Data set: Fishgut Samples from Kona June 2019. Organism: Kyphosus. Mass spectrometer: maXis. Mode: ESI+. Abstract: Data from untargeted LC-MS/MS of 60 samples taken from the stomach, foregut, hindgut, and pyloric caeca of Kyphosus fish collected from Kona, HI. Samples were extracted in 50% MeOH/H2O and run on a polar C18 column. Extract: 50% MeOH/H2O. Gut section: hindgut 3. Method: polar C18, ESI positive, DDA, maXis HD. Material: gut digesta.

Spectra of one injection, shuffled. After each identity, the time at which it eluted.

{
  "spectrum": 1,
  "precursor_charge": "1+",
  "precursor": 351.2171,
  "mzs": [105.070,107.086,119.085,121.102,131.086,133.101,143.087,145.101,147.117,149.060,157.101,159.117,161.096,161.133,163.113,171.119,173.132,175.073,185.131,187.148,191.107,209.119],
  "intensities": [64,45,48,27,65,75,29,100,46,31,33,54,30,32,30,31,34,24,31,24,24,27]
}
Ion C20H31O5+, likely [M+H]+ of C20H30O5; structure open. Estimated probability 0.91. It comes off at 5.5 min.
Peak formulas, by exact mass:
- 105.070 C8H9+
- 107.086 C8H11+
- 119.085 C9H11+
- 121.102 C9H13+
- 131.086 C10H11+
- 133.101 C10H13+
- 145.101 C11H13+
- 147.117 C11H15+
- 149.060 C9H9O2+
- 157.101 C12H13+ loss of C8H18O5
- 159.117 C12H15+ loss of C8H16O5
- 161.096 C11H13O+ loss of C9H18O4
- 161.133 C12H17+ loss of C8H14O5
- 163.113 C11H15O+ loss of C9H16O4
- 173.132 C13H17+ loss of C7H14O5
- 187.148 C14H19+ loss of C6H12O5
- 191.107 C12H15O2+ loss of C8H16O3
Structure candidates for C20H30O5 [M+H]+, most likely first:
- CC1C2=CC(=O)OC2(O)CC2C1C(O)CC1C(C)(CO)CCCC21C: 6%
- Andrographolide, C=C1CCC2C(C)(CO)C(O)CCC2(C)C1CC=C1C(=O)OCC1O: 4%
- not listed: 90%

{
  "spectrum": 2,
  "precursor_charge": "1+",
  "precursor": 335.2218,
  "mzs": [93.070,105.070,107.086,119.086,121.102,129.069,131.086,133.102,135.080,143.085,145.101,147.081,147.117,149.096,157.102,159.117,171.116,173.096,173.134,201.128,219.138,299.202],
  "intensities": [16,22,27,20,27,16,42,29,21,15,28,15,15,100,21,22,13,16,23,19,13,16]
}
Ion C20H31O4+, likely [M+H]+ of C20H30O4; structure open. Estimated probability 0.74. It comes off at 5.2 min.
Peak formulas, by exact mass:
- 93.070 C7H9+
- 105.070 C8H9+
- 107.086 C8H11+
- 119.086 C9H11+
- 121.102 C9H13+
- 129.069 C10H9+
- 131.086 C10H11+
- 133.102 C10H13+
- 135.080 C9H11O+
- 143.085 C11H11+ loss of C9H20O4
- 145.101 C11H13+ loss of C9H18O4
- 147.081 C10H11O+ loss of C10H20O3
- 147.117 C11H15+ loss of C9H16O4
- 149.096 C10H13O+ loss of C10H18O3
- 157.102 C12H13+ loss of C8H18O4
- 159.117 C12H15+ loss of C8H16O4
- 171.116 C13H15+ loss of C7H16O4
- 173.096 C12H13O+ loss of C8H18O3
- 201.128 C14H17O+ loss of C6H14O3
- 219.138 C14H19O2+ loss of C6H12O2
- 299.202 C20H27O2+ loss of 2 H2O

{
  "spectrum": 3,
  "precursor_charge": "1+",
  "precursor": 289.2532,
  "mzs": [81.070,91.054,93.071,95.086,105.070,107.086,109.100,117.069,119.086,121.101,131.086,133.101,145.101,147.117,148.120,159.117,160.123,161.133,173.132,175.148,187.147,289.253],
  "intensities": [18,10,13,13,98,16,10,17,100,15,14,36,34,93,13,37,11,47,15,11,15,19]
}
Composition C20H33O+; not identified further. Class: Prenol lipids. Estimated probability 1.00. It comes off at 6.4 min.
Peak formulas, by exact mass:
- 81.070 C6H9+
- 91.054 C7H7+ loss of C13H26O
- 95.086 C7H11+ loss of C13H22O
- 105.070 C8H9+ loss of C12H24O
- 107.086 C8H11+ loss of C12H22O
- 119.086 C9H11+ loss of C11H22O
- 121.101 C9H13+ loss of C11H20O
- 131.086 C10H11+ loss of C10H22O
- 133.101 C10H13+ loss of C10H20O
- 145.101 C11H13+ loss of C9H20O
- 147.117 C11H15+ loss of C9H18O
- 159.117 C12H15+ loss of C8H18O
- 161.133 C12H17+ loss of C8H16O
- 173.132 C13H17+ loss of C7H16O
- 175.148 C13H19+ loss of C7H14O
- 289.253 C20H33O+ (precursor)
Structure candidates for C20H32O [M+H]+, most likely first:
- Ethylestrenol, CCC1(O)CCC2C3CCC4=CCCCC4C3CCC21C: 11%
- not listed: 89%

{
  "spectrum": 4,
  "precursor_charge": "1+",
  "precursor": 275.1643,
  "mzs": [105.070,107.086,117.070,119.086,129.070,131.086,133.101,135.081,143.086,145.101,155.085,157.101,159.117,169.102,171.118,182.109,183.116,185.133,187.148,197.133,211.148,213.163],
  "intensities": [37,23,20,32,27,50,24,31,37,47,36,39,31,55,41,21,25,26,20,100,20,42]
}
Composition C17H23O3+; not identified further. Estimated probability 0.99. It comes off at 5.1 min.
Peak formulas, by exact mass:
- 105.070 C8H9+ loss of C9H14O3
- 107.086 C8H11+ loss of C9H12O3
- 117.070 C9H9+ loss of C8H14O3
- 119.086 C9H11+ loss of C8H12O3
- 129.070 C10H9+ loss of C7H14O3
- 131.086 C10H11+ loss of C7H12O3
- 133.101 C10H13+ loss of C7H10O3
- 135.081 C9H11O+ loss of C8H12O2
- 143.086 C11H11+ loss of C6H12O3
- 145.101 C11H13+ loss of C6H10O3
- 155.085 C12H11+ loss of C5H12O3
- 157.101 C12H13+ loss of C5H10O3
- 159.117 C12H15+ loss of C5H8O3
- 169.102 C13H13+ loss of C4H10O3
- 171.118 C13H15+ loss of C4H8O3
- 182.109 C14H14+•
- 185.133 C14H17+ loss of C3H6O3
- 187.148 C14H19+ loss of C3H4O3
- 197.133 C15H17+ loss of C2H6O3
- 211.148 C16H19+ loss of CH2O2 + H2O

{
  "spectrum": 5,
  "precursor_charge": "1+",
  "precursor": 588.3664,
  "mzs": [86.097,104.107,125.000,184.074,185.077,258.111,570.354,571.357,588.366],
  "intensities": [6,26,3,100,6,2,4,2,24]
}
Lipid PC 22:3 (C30H54NO8P, [M+H]+); chains and positions are not fixed. Estimated probability 0.94. It comes off at 6.0 min.
Peak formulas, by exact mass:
- 86.097 C5H12N+
- 104.107 C5H14NO+
- 184.074 C5H15NO4P+

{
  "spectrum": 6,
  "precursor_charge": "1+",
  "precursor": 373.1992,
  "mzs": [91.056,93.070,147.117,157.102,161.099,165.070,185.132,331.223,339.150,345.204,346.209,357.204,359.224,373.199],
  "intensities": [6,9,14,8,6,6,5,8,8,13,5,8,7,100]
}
Composition C20H30NaO5+; not identified further. Estimated probability 0.92. It comes off at 5.1 min.
Peak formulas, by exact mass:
- 93.070 C7H9+
- 147.117 C11H15+
- 157.102 C12H13+
- 165.070 C13H9+
- 185.132 C14H17+ loss of C6H13NaO5
- 345.204 C19H30NaO4+ loss of CO
- 373.199 C20H30NaO5+ (precursor)

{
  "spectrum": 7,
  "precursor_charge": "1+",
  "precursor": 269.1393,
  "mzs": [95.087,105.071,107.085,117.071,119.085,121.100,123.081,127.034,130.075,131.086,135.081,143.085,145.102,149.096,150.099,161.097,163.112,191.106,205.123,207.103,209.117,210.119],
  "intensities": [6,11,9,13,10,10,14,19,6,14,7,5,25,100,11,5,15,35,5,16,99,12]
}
Ion C14H21O5+, likely [M+H]+ of C14H20O5; structure open. Estimated probability 0.94. It comes off at 5.2 min.
Peak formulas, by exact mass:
- 105.071 C8H9+ loss of C6H12O5
- 107.085 C8H11+ loss of C6H10O5
- 119.085 C9H11+ loss of C5H10O5
- 123.081 C8H11O+ loss of C6H10O4
- 131.086 C10H11+ loss of C4H10O5
- 135.081 C9H11O+ loss of C5H10O4
- 143.085 C11H11+ loss of C3H10O5
- 145.102 C11H13+ loss of C3H8O5
- 149.096 C10H13O+ loss of C4H8O4
- 161.097 C11H13O+ loss of C3H8O4
- 163.112 C11H15O+ loss of C3H6O4
- 191.106 C12H15O2+ loss of C2H6O3
- 205.123 C13H17O2+ loss of CH2O2 + H2O
- 207.103 C12H15O3+ loss of C2H6O2
- 209.117 C12H17O3+ loss of C2H4O2
Structure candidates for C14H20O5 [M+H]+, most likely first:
- 3,4-dimethyl-5-carboxyethyl-2-furanpentanoic acid, Cc1c(CCCCC(=O)O)oc(CCC(=O)O)c1C: 38%
- CC(=O)C1CCC(C)C2CCC3(C)OOC12C(=O)O3: 10%
- 2-[2-(carboxymethyl)-5-hydroxy-2-adamantyl]acetic acid, O=C(O)CC1(CC(=O)O)C2CC3CC1CC(O)(C3)C2: 5%
- CC1CCC2CC(=O)OC3OC4(C)CCC1C23OO4: 4%
- not listed: 43%

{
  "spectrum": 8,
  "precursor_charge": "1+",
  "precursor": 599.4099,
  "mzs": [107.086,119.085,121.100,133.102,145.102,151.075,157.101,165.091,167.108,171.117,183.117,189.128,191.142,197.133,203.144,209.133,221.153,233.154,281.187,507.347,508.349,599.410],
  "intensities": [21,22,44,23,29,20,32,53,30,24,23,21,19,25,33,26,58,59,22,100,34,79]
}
Composition C40H55O4+; not identified further. Class: Prenol lipids. Estimated probability 0.95. It comes off at 6.1 min.
Peak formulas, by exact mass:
- 107.086 C8H11+
- 119.085 C9H11+
- 133.102 C10H13+
- 145.102 C11H13+
- 151.075 C9H11O2+
- 157.101 C12H13+
- 165.091 C10H13O2+
- 167.108 C10H15O2+
- 171.117 C13H15+
- 183.117 C14H15+
- 189.128 C13H17O+
- 197.133 C15H17+
- 203.144 C14H19O+
- 209.133 C16H17+
- 221.153 C14H21O2+
- 233.154 C15H21O2+
- 507.347 C33H47O4+ loss of C7H8
- 599.410 C40H55O4+ (precursor)

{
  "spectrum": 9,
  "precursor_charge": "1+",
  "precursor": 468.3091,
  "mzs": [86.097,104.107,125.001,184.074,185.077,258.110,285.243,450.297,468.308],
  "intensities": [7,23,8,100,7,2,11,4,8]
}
lysophosphatidylcholine; LPC 14:0; C22H46NO7P; [M+H]+. It comes off at 6.1 min.
Peak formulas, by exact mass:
- 86.097 C5H12N+
- 104.107 C5H14NO+
- 125.001 C2H6O4P+
- 184.074 C5H15NO4P+
- 285.243 C17H33O3+ loss of C5H14NO4P
- 468.308 C22H47NO7P+ (precursor)

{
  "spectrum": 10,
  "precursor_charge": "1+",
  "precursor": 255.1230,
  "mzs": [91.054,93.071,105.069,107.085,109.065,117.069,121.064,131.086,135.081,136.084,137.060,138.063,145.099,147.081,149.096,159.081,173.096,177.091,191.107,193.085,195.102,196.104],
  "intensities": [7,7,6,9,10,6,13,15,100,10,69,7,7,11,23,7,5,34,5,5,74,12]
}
Ion C13H19O5+, likely [M+H]+ of C13H18O5; structure open. Estimated probability 0.91. It comes off at 4.9 min.
Peak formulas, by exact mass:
- 91.054 C7H7+ loss of C6H12O5
- 93.071 C7H9+ loss of C6H10O5
- 107.085 C8H11+ loss of C5H8O5
- 109.065 C7H9O+ loss of C6H10O4
- 117.069 C9H9+ loss of C4H10O5
- 121.064 C8H9O+ loss of C5H10O4
- 131.086 C10H11+ loss of C3H8O5
- 135.081 C9H11O+ loss of C4H8O4
- 137.060 C8H9O2+ loss of C5H10O3
- 147.081 C10H11O+ loss of C3H8O4
- 149.096 C10H13O+ loss of C3H6O4
- 159.081 C11H11O+ loss of C2H8O4
- 173.096 C12H13O+ loss of CH6O4
- 177.091 C11H13O2+ loss of C2H6O3
- 191.107 C12H15O2+ loss of CH2O2 + H2O
- 193.085 C11H13O3+ loss of C2H6O2
- 195.102 C11H15O3+ loss of C2H4O2
Structure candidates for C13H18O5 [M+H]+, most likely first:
- 3,4-dimethyl-5-carboxyethyl-2-furanbutanoic acid, Cc1c(CCCC(=O)O)oc(CCC(=O)O)c1C: 26%
- 4-methyl-5-carboxyethyl-2-furanpentanoic acid, Cc1cc(CCCCC(=O)O)oc1CCC(=O)O: 11%
- CC1CCC2CC(=O)OC3OC4CCC1C23OO4: 9%
- CC12CCC3CCCC4CC(=O)OC(O1)C34OO2: 5%
- CC12OCCC3(CCCC4CC(=O)OCC43O1)O2: 4%
- not listed: 45%

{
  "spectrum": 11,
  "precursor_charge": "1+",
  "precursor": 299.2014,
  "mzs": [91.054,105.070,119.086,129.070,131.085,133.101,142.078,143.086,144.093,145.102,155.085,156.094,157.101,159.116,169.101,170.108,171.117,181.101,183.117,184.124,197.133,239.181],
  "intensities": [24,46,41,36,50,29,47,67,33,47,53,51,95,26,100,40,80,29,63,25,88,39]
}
Composition C20H27O2+; not identified further. Estimated probability 1.00. It comes off at 5.2 min.
Peak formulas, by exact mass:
- 91.054 C7H7+
- 105.070 C8H9+ loss of C12H18O2
- 119.086 C9H11+ loss of C11H16O2
- 129.070 C10H9+ loss of C10H18O2
- 131.085 C10H11+ loss of C10H16O2
- 133.101 C10H13+ loss of C10H14O2
- 142.078 C11H10+•
- 143.086 C11H11+ loss of C9H16O2
- 144.093 C11H12+•
- 145.102 C11H13+ loss of C9H14O2
- 156.094 C12H12+•
- 157.101 C12H13+ loss of C8H14O2
- 169.101 C13H13+ loss of C7H14O2
- 171.117 C13H15+ loss of C7H12O2
- 181.101 C14H13+ loss of C6H14O2
- 183.117 C14H15+ loss of C6H12O2
- 197.133 C15H17+ loss of C5H10O2
- 239.181 C18H23+ loss of C2H4O2

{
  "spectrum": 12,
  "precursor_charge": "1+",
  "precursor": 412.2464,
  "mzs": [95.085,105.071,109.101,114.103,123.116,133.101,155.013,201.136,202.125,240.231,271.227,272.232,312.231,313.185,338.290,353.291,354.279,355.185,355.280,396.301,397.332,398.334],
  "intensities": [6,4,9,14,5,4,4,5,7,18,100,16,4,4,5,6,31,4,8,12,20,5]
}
lysophosphatidylethanolamine; LPE 13:0; C18H38NO7P; [M+H]+. It comes off at 5.7 min.
Peak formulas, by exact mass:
- 95.085 C7H11+
- 105.071 C8H9+
- 109.101 C8H13+
- 123.116 C9H15+
- 271.227 C16H31O3+ loss of C2H8NO4P

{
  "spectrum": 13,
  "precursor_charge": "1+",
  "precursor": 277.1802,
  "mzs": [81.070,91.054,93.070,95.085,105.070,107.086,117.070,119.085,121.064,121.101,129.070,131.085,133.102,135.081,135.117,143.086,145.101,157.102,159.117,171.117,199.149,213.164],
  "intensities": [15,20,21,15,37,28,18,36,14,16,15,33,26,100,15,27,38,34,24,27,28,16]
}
Composition C17H25O3+; not identified further. Estimated probability 1.00. It comes off at 5.1 min.
Peak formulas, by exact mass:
- 81.070 C6H9+ loss of C11H16O3
- 91.054 C7H7+ loss of C10H18O3
- 93.070 C7H9+ loss of C10H16O3
- 95.085 C7H11+ loss of C10H14O3
- 105.070 C8H9+ loss of C9H16O3
- 107.086 C8H11+ loss of C9H14O3
- 117.070 C9H9+ loss of C8H16O3
- 119.085 C9H11+ loss of C8H14O3
- 121.064 C8H9O+ loss of C9H16O2
- 121.101 C9H13+ loss of C8H12O3
- 129.070 C10H9+ loss of C7H16O3
- 131.085 C10H11+ loss of C7H14O3
- 133.102 C10H13+ loss of C7H12O3
- 135.081 C9H11O+ loss of C8H14O2
- 135.117 C10H15+ loss of C7H10O3
- 143.086 C11H11+ loss of C6H14O3
- 145.101 C11H13+ loss of C6H12O3
- 157.102 C12H13+ loss of C5H12O3
- 159.117 C12H15+ loss of C5H10O3
- 171.117 C13H15+ loss of C4H10O3
- 199.149 C15H19+ loss of C2H6O3
- 213.164 C16H21+ loss of CH2O2 + H2O
Structure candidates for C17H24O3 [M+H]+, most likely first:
- CC12CC34CCC5OC(=O)CCC5(C)C3C(CC1C4)O2: 18%
- CC#CCC(C)C(O)C=CC1C(C)CC2OC(=O)CC21: 6%
- not listed: 76%

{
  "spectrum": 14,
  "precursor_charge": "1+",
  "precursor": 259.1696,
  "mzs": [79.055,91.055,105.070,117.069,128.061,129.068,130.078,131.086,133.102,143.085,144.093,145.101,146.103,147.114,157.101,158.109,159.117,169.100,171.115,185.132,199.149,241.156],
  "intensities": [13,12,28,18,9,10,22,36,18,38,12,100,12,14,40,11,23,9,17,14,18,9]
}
Composition C17H23O2+; not identified further. Estimated probability 1.00. It comes off at 4.6 min.
Peak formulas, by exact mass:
- 79.055 C6H7+ loss of C11H16O2
- 91.055 C7H7+ loss of C10H16O2
- 105.070 C8H9+ loss of C9H14O2
- 117.069 C9H9+ loss of C8H14O2
- 130.078 C10H10+•
- 131.086 C10H11+ loss of C7H12O2
- 133.102 C10H13+ loss of C7H10O2
- 143.085 C11H11+ loss of C6H12O2
- 144.093 C11H12+•
- 145.101 C11H13+ loss of C6H10O2
- 157.101 C12H13+ loss of C5H10O2
- 158.109 C12H14+•
- 159.117 C12H15+ loss of C5H8O2
- 169.100 C13H13+ loss of C4H10O2
- 199.149 C15H19+ loss of C2H4O2

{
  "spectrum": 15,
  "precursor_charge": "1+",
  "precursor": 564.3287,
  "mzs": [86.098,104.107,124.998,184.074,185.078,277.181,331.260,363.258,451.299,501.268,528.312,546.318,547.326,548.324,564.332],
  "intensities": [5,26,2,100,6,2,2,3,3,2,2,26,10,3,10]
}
Level 3: related to LPC 18:2, with +CO2 (+43.9898 Da). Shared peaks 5, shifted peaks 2. So [M+H]+ of C27H50NO9P. Probably a carboxyl group added; the site is not known. It comes off at 5.4 min.
Peak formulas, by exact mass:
- 104.107 C5H14NO+
- 184.074 C5H15NO4P+
- 546.318 C27H49NO8P+ loss of H2O
- 564.332 C27H51NO9P+ (precursor)

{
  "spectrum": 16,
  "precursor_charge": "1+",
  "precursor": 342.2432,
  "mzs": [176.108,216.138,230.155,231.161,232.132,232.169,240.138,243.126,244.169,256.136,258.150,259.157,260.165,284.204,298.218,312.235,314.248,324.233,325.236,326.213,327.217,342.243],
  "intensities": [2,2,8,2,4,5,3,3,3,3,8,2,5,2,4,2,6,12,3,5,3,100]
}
Ion C22H32NO2+, likely [M+H]+ of C22H31NO2; structure open. Estimated probability 0.87. It comes off at 4.8 min.
Peak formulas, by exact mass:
- 216.138 C14H18NO+ loss of C8H14O
- 230.155 C15H20NO+ loss of C7H12O
- 232.169 C15H22NO+ loss of C7H10O
- 240.138 C16H18NO+ loss of C6H14O
- 243.126 C15H17NO2+•
- 244.169 C16H22NO+ loss of C6H10O
- 258.150 C16H20NO2+ loss of C6H12
- 259.157 C16H21NO2+•
- 260.165 C16H22NO2+ loss of C6H10
- 298.218 C20H28NO+ loss of C2H4O
- 314.248 C21H32NO+ loss of CO
- 324.233 C22H30NO+ loss of H2O
- 326.213 C21H28NO2+ loss of CH4
- 342.243 C22H32NO2+ (precursor)

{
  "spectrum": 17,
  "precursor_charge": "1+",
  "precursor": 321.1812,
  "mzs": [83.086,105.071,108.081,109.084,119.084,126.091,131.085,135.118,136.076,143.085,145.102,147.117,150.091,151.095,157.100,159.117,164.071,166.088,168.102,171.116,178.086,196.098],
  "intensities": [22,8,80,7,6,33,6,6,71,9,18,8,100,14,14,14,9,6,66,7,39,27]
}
Ion C17H25N2O4+, likely [M+H]+ of C17H24N2O4; structure open. Estimated probability 0.86. It comes off at 4.5 min.
Peak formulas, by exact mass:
- 83.086 C6H11+
- 105.071 C8H9+
- 108.081 C7H10N+
- 126.091 C7H12NO+ loss of C10H13NO3
- 131.085 C10H11+ loss of C7H14N2O4
- 136.076 C8H10NO+ loss of C9H15NO3
- 143.085 C11H11+ loss of C6H14N2O4
- 145.102 C11H13+ loss of C6H12N2O4
- 147.117 C11H15+ loss of C6H10N2O4
- 150.091 C9H12NO+ loss of C8H13NO3
- 159.117 C12H15+ loss of C5H10N2O4
- 164.071 C9H10NO2+ loss of C8H15NO2
- 168.102 C9H14NO2+ loss of C8H11NO2
- 178.086 C10H12NO2+ loss of C7H13NO2
- 196.098 C10H14NO3+ loss of C7H11NO

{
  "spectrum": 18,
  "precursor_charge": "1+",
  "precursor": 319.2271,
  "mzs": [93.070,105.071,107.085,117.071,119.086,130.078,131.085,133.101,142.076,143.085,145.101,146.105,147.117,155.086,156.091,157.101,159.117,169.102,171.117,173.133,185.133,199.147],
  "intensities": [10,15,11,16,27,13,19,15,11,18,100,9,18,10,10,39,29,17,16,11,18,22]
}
Ion C20H31O3+, likely [M+H]+ of C20H30O3; structure open. Estimated probability 0.81. It comes off at 4.7 min.
Peak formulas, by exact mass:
- 93.070 C7H9+
- 105.071 C8H9+
- 107.085 C8H11+
- 117.071 C9H9+
- 119.086 C9H11+
- 130.078 C10H10+•
- 131.085 C10H11+ loss of C10H20O3
- 133.101 C10H13+ loss of C10H18O3
- 145.101 C11H13+ loss of C9H18O3
- 147.117 C11H15+ loss of C9H16O3
- 155.086 C12H11+ loss of C8H20O3
- 157.101 C12H13+ loss of C8H18O3
- 159.117 C12H15+ loss of C8H16O3
- 169.102 C13H13+ loss of C7H18O3
- 171.117 C13H15+ loss of C7H16O3
- 173.133 C13H17+ loss of C7H14O3
- 185.133 C14H17+ loss of C6H14O3

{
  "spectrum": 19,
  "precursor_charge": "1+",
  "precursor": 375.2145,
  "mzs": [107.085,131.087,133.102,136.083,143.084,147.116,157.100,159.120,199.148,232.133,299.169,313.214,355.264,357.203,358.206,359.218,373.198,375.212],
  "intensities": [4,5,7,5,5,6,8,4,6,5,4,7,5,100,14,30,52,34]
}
Ion C20H32NaO5+, likely [M+Na]+ of C20H32O5; structure open. Estimated probability 0.96. It comes off at 5.6 min.
Peak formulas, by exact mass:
- 107.085 C8H11+
- 133.102 C10H13+
- 147.116 C11H15+
- 157.100 C12H13+
- 199.148 C15H19+ loss of C5H13NaO5
- 313.214 C19H30NaO2+ loss of CH2O3
- 357.203 C20H30NaO4+ loss of H2O
- 375.212 C20H32NaO5+ (precursor)
Structure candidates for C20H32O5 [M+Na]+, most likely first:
- Grayanotoxin II, C=C1C2CCC3C(O)C2(CC(O)C2(O)C1CC(O)C2(C)C)CC3(C)O: 8%
- CC(CO)C1CC2C3(C)CC4(O)OC(C5C3CCC5(C)O)C2(O)C14C: 7%
- PGI2, CCCCCC(O)C=CC1C(O)CC2OC(=CCCCC(=O)O)CC21: 6%
- Leucothol B, C=C1C2CC(O)C(C)(C)C(O)C2(O)CC23CC(C)(O)C(CCC12)C3O: 6%
- not listed: 73%

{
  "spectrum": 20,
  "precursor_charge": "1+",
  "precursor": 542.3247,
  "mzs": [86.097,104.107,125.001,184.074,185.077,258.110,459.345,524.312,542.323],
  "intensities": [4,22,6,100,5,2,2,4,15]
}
Fragments are those of a lysophosphatidylcholine. Mass fits LPC 20:5, C28H48NO7P, as [M+H]+. It comes off at 6.2 min.
Peak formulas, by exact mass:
- 104.107 C5H14NO+
- 125.001 C2H6O4P+
- 184.074 C5H15NO4P+
- 542.323 C28H49NO7P+ (precursor)

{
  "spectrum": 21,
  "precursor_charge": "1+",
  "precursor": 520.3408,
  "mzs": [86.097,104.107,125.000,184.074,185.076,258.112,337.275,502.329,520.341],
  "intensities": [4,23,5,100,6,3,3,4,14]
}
Lipid: LPC 18:2 (C26H50NO7P, [M+H]+). It comes off at 6.5 min.
Peak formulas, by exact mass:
- 104.107 C5H14NO+
- 125.000 C2H6O4P+
- 184.074 C5H15NO4P+
- 502.329 C26H49NO6P+ loss of H2O
- 520.341 C26H51NO7P+ (precursor)

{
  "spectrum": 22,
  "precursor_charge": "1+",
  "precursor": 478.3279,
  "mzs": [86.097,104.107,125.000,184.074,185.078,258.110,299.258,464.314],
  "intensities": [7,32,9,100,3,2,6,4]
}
Composition C24H49NO6P+; not identified further. Class: Glycerophospholipids. Estimated probability 1.00. It comes off at 6.4 min.
Peak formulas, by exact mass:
- 86.097 C5H12N+
- 104.107 C5H14NO+
- 125.000 C2H6O4P+
- 184.074 C5H15NO4P+
- 299.258 C18H35O3+ loss of C6H14NO3P

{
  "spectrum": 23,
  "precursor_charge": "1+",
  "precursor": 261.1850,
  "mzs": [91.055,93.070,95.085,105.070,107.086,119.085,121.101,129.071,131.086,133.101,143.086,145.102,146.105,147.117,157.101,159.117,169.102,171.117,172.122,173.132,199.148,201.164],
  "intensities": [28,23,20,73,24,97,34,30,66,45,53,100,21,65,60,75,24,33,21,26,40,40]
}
Composition C17H25O2+; not identified further. Estimated probability 0.99. It comes off at 5.1 min.
Peak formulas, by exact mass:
- 91.055 C7H7+ loss of C10H18O2
- 93.070 C7H9+ loss of C10H16O2
- 95.085 C7H11+ loss of C10H14O2
- 105.070 C8H9+ loss of C9H16O2
- 107.086 C8H11+ loss of C9H14O2
- 119.085 C9H11+ loss of C8H14O2
- 121.101 C9H13+ loss of C8H12O2
- 129.071 C10H9+ loss of C7H16O2
- 131.086 C10H11+ loss of C7H14O2
- 133.101 C10H13+ loss of C7H12O2
- 143.086 C11H11+ loss of C6H14O2
- 145.102 C11H13+ loss of C6H12O2
- 147.117 C11H15+ loss of C6H10O2
- 157.101 C12H13+ loss of C5H12O2
- 159.117 C12H15+ loss of C5H10O2
- 171.117 C13H15+ loss of C4H10O2
- 173.132 C13H17+ loss of C4H8O2
- 199.148 C15H19+ loss of C2H6O2
- 201.164 C15H21+ loss of C2H4O2

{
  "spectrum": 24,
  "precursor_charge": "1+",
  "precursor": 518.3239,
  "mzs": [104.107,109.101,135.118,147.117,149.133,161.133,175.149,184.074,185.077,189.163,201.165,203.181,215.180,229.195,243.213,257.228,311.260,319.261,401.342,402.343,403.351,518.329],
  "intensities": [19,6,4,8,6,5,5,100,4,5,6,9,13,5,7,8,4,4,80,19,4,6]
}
Fragments are those of a lysophosphatidylcholine. Mass fits LPC 18:3, C26H48NO7P, as [M+H]+. It comes off at 6.2 min.
Peak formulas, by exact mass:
- 104.107 C5H14NO+
- 109.101 C8H13+
- 147.117 C11H15+
- 149.133 C11H17+
- 161.133 C12H17+
- 175.149 C13H19+
- 184.074 C5H15NO4P+
- 215.180 C16H23+
- 229.195 C17H25+
- 518.329 C26H49NO7P+ (precursor)

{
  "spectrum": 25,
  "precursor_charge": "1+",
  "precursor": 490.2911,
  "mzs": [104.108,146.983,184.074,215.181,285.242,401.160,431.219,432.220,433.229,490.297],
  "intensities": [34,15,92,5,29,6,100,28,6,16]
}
Composition C22H46NNaO7P+; not identified further. Class: Glycerophospholipids. Estimated probability 1.00. It comes off at 6.1 min.
Peak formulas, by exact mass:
- 104.108 C5H14NO+
- 146.983 C4H4O4P+
- 215.181 C16H23+
- 285.242 C17H33O3+
- 431.219 C19H37NaO7P+ loss of C3H9N
- 490.297 C22H46NNaO7P+ (precursor)
